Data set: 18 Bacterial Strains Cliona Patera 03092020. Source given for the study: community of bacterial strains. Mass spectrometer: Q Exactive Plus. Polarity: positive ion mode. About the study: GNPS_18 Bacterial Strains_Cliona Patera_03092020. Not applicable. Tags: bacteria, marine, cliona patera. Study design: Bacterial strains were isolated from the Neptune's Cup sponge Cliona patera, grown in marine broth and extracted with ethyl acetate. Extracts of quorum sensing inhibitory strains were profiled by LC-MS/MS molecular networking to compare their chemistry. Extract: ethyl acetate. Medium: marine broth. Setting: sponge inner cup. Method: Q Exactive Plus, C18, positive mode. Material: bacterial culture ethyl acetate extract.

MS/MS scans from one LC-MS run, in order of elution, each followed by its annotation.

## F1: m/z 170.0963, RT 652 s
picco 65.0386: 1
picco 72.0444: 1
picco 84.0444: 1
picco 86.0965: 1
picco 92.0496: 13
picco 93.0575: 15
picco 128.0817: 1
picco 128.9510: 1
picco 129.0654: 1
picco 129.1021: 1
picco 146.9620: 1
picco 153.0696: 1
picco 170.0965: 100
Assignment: Ion formula C12H12N+; adduct and structure open. Class: Benzene and substituted derivatives.
Peaks: 170.0965: precursor | 153.0696: C12H9+ (loss of NH3) | 93.0575: C6H7N+• | 92.0496: C6H6N+ (loss of C6H6)

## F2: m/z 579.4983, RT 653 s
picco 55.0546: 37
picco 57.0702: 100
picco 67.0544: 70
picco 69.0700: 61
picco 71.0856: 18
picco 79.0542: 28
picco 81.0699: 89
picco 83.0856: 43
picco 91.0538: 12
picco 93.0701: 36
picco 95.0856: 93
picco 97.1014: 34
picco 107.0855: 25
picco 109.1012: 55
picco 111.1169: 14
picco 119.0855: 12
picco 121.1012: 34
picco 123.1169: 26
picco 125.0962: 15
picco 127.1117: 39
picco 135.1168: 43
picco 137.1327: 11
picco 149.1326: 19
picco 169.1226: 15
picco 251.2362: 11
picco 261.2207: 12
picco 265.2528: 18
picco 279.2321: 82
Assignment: Ion formula C36H67O5+; adduct and structure open.
Peaks: 279.2321: C18H31O2+ | 265.2528: C18H33O+ | 261.2207: C18H29O+ | 251.2362: C17H31O+ | 169.1226: C10H17O2+ | 149.1326: C11H17+ | 137.1327: C10H17+ | 135.1168: C10H15+ | 127.1117: C8H15O+ | 125.0962: C8H13O+ | 123.1169: C9H15+ | 119.0855: C9H11+ | 111.1169: C8H15+ | 109.1012: C8H13+ | 107.0855: C8H11+ | 97.1014: C7H13+ | 95.0856: C7H11+ | 93.0701: C7H9+ | 91.0538: C7H7+ | 83.0856: C6H11+ | 81.0699: C6H9+ | 79.0542: C6H7+ | 71.0856: C5H11+ | 69.0700: C5H9+ | 67.0544: C5H7+ | 57.0702: C4H9+ | 55.0546: C4H7+

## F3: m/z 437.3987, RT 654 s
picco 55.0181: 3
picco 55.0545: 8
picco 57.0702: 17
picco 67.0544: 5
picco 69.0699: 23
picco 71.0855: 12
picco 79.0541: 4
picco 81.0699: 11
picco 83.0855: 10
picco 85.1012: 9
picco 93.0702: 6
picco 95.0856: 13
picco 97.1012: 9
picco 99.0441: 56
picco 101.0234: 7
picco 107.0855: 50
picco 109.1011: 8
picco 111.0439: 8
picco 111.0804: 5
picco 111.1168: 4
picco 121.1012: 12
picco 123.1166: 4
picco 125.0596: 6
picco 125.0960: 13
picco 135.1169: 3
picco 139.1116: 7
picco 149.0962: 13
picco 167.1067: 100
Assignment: Ion formula C28H53O3+; adduct and structure open. Class: Fatty Acyls.
Peaks: 167.1067: C10H15O2+ | 149.0962: C10H13O+ | 139.1116: C9H15O+ | 125.0960: C8H13O+ | 125.0596: C7H9O2+ | 111.1168: C8H15+ | 111.0804: C7H11O+ | 111.0439: C6H7O2+ | 109.1011: C8H13+ | 107.0855: C8H11+ | 101.0234: C4H5O3+ | 99.0441: C5H7O2+ | 97.1012: C7H13+ | 95.0856: C7H11+ | 93.0702: C7H9+ | 85.1012: C6H13+ | 83.0855: C6H11+ | 81.0699: C6H9+ | 71.0855: C5H11+ | 69.0699: C5H9+ | 67.0544: C5H7+ | 57.0702: C4H9+ | 55.0545: C4H7+

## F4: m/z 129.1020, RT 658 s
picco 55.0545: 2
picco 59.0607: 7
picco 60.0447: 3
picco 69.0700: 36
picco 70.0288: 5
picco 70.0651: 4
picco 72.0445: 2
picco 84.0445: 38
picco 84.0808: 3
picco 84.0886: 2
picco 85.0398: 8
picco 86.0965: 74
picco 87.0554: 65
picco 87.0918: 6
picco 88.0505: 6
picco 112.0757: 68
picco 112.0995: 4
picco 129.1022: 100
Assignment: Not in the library, but it fragments like C3 1 N-Acyl Cadaverine (C=CC(=O)NCCCCCN) offset by -28.0313 = -C2H4. Likely C6H12N2O, observed as [M+H]+. Treat the relationship as a lead only.
Peaks: 129.1022: precursor | 112.0757: C6H10NO+ (loss of NH3) | 86.0965: C5H12N+ (loss of HNCO) | 84.0808: C5H10N+ (loss of CH3NO) | 84.0445: C4H6NO+ (loss of C2H7N) | 72.0445: C3H6NO+ (loss of C3H7N) | 70.0651: C4H8N+ (loss of C2H5NO) | 69.0700: C5H9+ (loss of CH4N2O)

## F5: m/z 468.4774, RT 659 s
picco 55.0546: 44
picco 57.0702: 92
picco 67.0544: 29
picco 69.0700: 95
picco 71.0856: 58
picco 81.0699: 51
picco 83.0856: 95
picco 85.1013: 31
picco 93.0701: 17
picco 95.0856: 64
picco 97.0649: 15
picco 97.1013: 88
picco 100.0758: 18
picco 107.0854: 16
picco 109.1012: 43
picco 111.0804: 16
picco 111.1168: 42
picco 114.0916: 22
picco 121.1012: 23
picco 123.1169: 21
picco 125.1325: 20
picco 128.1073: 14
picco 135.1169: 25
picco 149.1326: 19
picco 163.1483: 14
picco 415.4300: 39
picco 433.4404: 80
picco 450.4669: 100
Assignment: C30H62NO2+; most likely C30H61NO2 as [M+H]+. No structure assigned. Class: Fatty Acyls.
Peaks: 450.4669: C30H60NO+ (loss of H2O) | 433.4404: C30H57O+ (loss of H2O + NH3) | 415.4300: C30H55+ (loss of 2 H2O + NH3) | 163.1483: C12H19+ | 149.1326: C11H17+ | 135.1169: C10H15+ | 128.1073: C7H14NO+ | 125.1325: C9H17+ | 123.1169: C9H15+ | 114.0916: C6H12NO+ | 111.1168: C8H15+ | 111.0804: C7H11O+ | 109.1012: C8H13+ | 107.0854: C8H11+ | 100.0758: C5H10NO+ | 97.1013: C7H13+ | 97.0649: C6H9O+ | 95.0856: C7H11+ | 93.0701: C7H9+ | 85.1013: C6H13+ | 83.0856: C6H11+ | 81.0699: C6H9+ | 71.0856: C5H11+ | 69.0700: C5H9+ | 67.0544: C5H7+ | 57.0702: C4H9+ | 55.0546: C4H7+

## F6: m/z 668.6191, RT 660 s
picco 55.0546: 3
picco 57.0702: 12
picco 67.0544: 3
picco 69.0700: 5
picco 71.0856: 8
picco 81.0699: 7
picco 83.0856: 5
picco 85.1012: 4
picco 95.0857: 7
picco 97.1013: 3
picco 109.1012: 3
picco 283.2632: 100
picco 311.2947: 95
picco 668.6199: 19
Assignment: Tentative composition C41H82NO5+.
Peaks: 668.6199: precursor | 311.2947: C20H39O2+ | 283.2632: C18H35O2+ | 95.0857: C7H11+ | 85.1012: C6H13+ | 83.0856: C6H11+ | 81.0699: C6H9+ | 71.0856: C5H11+ | 69.0700: C5H9+ | 57.0702: C4H9+

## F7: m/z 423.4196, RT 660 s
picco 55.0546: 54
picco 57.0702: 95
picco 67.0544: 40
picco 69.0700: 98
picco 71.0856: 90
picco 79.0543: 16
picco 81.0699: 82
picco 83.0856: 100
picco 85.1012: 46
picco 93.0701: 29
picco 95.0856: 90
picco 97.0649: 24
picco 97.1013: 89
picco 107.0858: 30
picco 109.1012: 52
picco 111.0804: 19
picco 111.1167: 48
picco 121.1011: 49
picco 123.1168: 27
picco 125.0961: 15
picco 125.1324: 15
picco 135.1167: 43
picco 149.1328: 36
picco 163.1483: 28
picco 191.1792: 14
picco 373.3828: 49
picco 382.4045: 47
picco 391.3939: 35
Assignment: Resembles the [M+H]+ spectrum of FA 22:1 (m/z 339.3258); the precursor differs by +C6H12. Likely C28H54O2, observed as [M+H]+. Reads as C6H12 more (longer chain). Treat the relationship as a lead only.
Peaks: 191.1792: C14H23+ | 163.1483: C12H19+ | 149.1328: C11H17+ | 135.1167: C10H15+ | 125.1324: C9H17+ | 125.0961: C8H13O+ | 123.1168: C9H15+ | 111.1167: C8H15+ | 111.0804: C7H11O+ | 109.1012: C8H13+ | 107.0858: C8H11+ | 97.1013: C7H13+ | 97.0649: C6H9O+ | 95.0856: C7H11+ | 93.0701: C7H9+ | 85.1012: C6H13+ | 83.0856: C6H11+ | 81.0699: C6H9+ | 79.0543: C6H7+ | 71.0856: C5H11+ | 69.0700: C5H9+ | 67.0544: C5H7+ | 57.0702: C4H9+ | 55.0546: C4H7+

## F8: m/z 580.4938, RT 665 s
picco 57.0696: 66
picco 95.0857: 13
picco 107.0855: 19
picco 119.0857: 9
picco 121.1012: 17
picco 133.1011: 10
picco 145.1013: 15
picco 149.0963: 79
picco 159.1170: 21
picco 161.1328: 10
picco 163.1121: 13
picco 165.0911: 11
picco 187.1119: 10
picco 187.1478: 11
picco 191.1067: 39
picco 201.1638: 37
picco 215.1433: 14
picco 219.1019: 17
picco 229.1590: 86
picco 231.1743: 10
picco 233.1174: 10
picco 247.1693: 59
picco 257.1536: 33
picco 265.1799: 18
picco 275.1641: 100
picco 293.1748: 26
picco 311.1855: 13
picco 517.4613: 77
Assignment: C35H66NO5+; most likely C35H62O5 as [M+NH4]+. No structure assigned.
Peaks: 517.4613: C34H61O3+ (loss of CH5NO2) | 311.1855: C17H27O5+ | 293.1748: C17H25O4+ | 275.1641: C17H23O3+ | 265.1799: C16H25O3+ | 257.1536: C17H21O2+ | 247.1693: C16H23O2+ | 233.1174: C14H17O3+ | 231.1743: C16H23O+ | 229.1590: C16H21O+ | 219.1019: C13H15O3+ | 215.1433: C15H19O+ | 201.1638: C15H21+ | 191.1067: C12H15O2+ | 187.1478: C14H19+ | 187.1119: C13H15O+ | 165.0911: C10H13O2+ | 163.1121: C11H15O+ | 161.1328: C12H17+ | 159.1170: C12H15+ | 149.0963: C10H13O+ | 145.1013: C11H13+ | 133.1011: C10H13+ | 119.0857: C9H11+ | 107.0855: C8H11+ | 95.0857: C7H11+ | 57.0696: C4H9+

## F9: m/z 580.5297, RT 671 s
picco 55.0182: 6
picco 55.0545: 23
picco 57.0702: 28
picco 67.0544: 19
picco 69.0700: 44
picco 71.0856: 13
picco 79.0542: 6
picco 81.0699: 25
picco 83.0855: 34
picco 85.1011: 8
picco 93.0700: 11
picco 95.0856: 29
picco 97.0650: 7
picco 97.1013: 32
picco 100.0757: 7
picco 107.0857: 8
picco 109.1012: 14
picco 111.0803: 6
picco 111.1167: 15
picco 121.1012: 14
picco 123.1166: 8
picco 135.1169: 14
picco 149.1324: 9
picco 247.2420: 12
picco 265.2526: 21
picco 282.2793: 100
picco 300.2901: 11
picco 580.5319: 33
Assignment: The ion is best explained as C36H70NO4+.
Peaks: 580.5319: precursor | 300.2901: C18H38NO2+ | 282.2793: C18H36NO+ | 265.2526: C18H33O+ | 247.2420: C18H31+ | 149.1324: C11H17+ | 135.1169: C10H15+ | 123.1166: C9H15+ | 111.1167: C8H15+ | 111.0803: C7H11O+ | 109.1012: C8H13+ | 107.0857: C8H11+ | 100.0757: C5H10NO+ | 97.1013: C7H13+ | 97.0650: C6H9O+ | 95.0856: C7H11+ | 93.0700: C7H9+ | 85.1011: C6H13+ | 83.0855: C6H11+ | 81.0699: C6H9+ | 79.0542: C6H7+ | 71.0856: C5H11+ | 69.0700: C5H9+ | 67.0544: C5H7+ | 57.0702: C4H9+ | 55.0545: C4H7+ | 55.0182: C3H3O+

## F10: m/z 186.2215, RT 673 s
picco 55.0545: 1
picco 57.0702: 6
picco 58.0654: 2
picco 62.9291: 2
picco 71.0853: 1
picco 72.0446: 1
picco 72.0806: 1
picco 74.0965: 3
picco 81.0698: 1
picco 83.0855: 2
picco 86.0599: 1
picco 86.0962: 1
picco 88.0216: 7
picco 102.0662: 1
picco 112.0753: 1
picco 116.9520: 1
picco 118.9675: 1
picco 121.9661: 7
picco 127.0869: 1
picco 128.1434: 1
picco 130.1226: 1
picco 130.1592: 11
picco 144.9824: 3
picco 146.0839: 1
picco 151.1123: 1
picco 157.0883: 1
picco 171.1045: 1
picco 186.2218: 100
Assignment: Ion formula C12H28N+; adduct and structure open. Class: Organonitrogen compounds.
Peaks: 186.2218: precursor | 130.1592: C8H20N+ (loss of C4H8) | 128.1434: C8H18N+ (loss of C4H10) | 86.0962: C5H12N+ | 83.0855: C6H11+ | 74.0965: C4H12N+ | 72.0806: C4H10N+ | 71.0853: C5H11+ | 58.0654: C3H8N+ | 57.0702: C4H9+ | 55.0545: C4H7+

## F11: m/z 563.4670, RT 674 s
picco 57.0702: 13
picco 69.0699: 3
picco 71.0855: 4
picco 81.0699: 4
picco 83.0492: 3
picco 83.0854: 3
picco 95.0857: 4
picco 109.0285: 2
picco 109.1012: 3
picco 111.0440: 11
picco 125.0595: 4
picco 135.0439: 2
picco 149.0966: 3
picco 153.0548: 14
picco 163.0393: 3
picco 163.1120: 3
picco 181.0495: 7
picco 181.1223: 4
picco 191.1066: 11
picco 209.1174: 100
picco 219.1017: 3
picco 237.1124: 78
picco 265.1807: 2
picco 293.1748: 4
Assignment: Ion formula C35H63O5+; adduct and structure open.
Peaks: 237.1124: C13H17O4+ | 209.1174: C12H17O3+ | 191.1066: C12H15O2+ | 181.1223: C11H17O2+ | 181.0495: C9H9O4+ | 153.0548: C8H9O3+ | 125.0595: C7H9O2+ | 111.0440: C6H7O2+ | 95.0857: C7H11+ | 57.0702: C4H9+

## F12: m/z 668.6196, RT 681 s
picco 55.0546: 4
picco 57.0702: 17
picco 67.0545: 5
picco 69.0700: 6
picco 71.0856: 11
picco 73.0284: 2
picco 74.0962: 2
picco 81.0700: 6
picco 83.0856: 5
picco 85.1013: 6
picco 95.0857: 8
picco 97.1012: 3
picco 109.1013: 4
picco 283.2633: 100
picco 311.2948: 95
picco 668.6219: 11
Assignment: Tentative composition C41H82NO5+.
Peaks: 668.6219: precursor | 311.2948: C20H39O2+ | 283.2633: C18H35O2+ | 109.1013: C8H13+ | 95.0857: C7H11+ | 85.1013: C6H13+ | 83.0856: C6H11+ | 81.0700: C6H9+ | 71.0856: C5H11+ | 69.0700: C5H9+ | 67.0545: C5H7+ | 57.0702: C4H9+ | 55.0546: C4H7+

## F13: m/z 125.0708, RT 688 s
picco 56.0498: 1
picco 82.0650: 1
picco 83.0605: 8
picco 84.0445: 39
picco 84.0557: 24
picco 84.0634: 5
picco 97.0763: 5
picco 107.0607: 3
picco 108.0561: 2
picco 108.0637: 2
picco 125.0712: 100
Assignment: Ion formula C6H9N2O+; adduct and structure open. Class: Diazines.
Peaks: 125.0712: precursor | 107.0607: C6H7N2+ (loss of H2O) | 97.0763: C5H9N2+ (loss of CO) | 84.0445: C4H6NO+ (loss of C2H3N) | 83.0605: C4H7N2+ (loss of C2H2O)

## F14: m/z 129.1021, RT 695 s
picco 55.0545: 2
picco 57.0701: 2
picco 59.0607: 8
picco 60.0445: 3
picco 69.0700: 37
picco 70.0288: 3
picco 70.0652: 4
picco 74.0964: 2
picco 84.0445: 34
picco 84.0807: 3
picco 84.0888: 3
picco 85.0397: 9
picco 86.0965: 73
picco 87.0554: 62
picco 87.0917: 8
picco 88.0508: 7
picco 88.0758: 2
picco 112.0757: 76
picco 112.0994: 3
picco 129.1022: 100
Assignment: C6H13N2O+; most likely C6H12N2O as [M+H]+. No structure assigned.
Chance of each structure for C6H12N2O [M+H]+: pent-1-enylurea, CCCC=CNC(N)=O (0.15) | piperidine-1-carboxamide, NC(=O)N1CCCCC1 (0.09) | 2-imino-4-methylpentanamide, CC(C)CC(=N)C(N)=O (0.04) | none of these (0.72)
Peaks: 129.1022: precursor | 112.0757: C6H10NO+ (loss of NH3) | 87.0917: C4H11N2+ (loss of C2H2O) | 87.0554: C3H7N2O+ (loss of C3H6) | 86.0965: C5H12N+ (loss of HNCO) | 85.0397: C3H5N2O+ (loss of C3H8) | 84.0807: C5H10N+ (loss of CH3NO) | 84.0445: C4H6NO+ (loss of C2H7N) | 70.0652: C4H8N+ (loss of C2H5NO) | 70.0288: C3H4NO+ (loss of C3H9N) | 69.0700: C5H9+ (loss of CH4N2O) | 59.0607: C2H7N2+ (loss of C4H6O)

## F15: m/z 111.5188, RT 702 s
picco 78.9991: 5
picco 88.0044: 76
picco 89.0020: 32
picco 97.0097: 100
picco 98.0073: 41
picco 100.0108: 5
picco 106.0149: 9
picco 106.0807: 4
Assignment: Not annotated.

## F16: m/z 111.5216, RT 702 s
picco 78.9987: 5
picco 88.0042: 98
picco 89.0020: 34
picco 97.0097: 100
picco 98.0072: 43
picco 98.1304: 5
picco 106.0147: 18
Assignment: Not annotated.

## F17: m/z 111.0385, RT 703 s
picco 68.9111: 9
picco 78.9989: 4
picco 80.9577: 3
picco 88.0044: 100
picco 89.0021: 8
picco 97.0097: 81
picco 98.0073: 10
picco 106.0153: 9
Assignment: No confident match or formula.

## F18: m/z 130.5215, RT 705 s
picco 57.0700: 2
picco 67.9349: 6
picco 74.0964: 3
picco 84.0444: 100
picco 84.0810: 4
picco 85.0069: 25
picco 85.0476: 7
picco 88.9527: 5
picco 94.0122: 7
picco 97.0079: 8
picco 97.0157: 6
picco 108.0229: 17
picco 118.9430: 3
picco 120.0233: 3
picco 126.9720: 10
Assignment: Unassigned.

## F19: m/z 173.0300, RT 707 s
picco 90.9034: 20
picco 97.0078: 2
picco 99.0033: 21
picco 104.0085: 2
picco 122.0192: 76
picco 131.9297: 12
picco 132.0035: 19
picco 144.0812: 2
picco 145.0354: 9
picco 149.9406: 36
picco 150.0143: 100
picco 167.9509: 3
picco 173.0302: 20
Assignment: No annotation.

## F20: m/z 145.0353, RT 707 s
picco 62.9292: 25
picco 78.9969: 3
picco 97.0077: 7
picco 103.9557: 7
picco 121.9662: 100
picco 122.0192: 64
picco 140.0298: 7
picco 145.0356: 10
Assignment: Not annotated.

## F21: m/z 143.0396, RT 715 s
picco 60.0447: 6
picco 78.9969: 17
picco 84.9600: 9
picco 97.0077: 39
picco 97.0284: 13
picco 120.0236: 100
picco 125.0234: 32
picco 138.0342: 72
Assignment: Not annotated.

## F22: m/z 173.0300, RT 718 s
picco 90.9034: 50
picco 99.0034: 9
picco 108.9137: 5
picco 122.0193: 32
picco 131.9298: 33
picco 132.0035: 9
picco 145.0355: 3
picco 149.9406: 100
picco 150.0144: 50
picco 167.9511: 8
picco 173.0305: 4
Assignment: No confident match or formula.
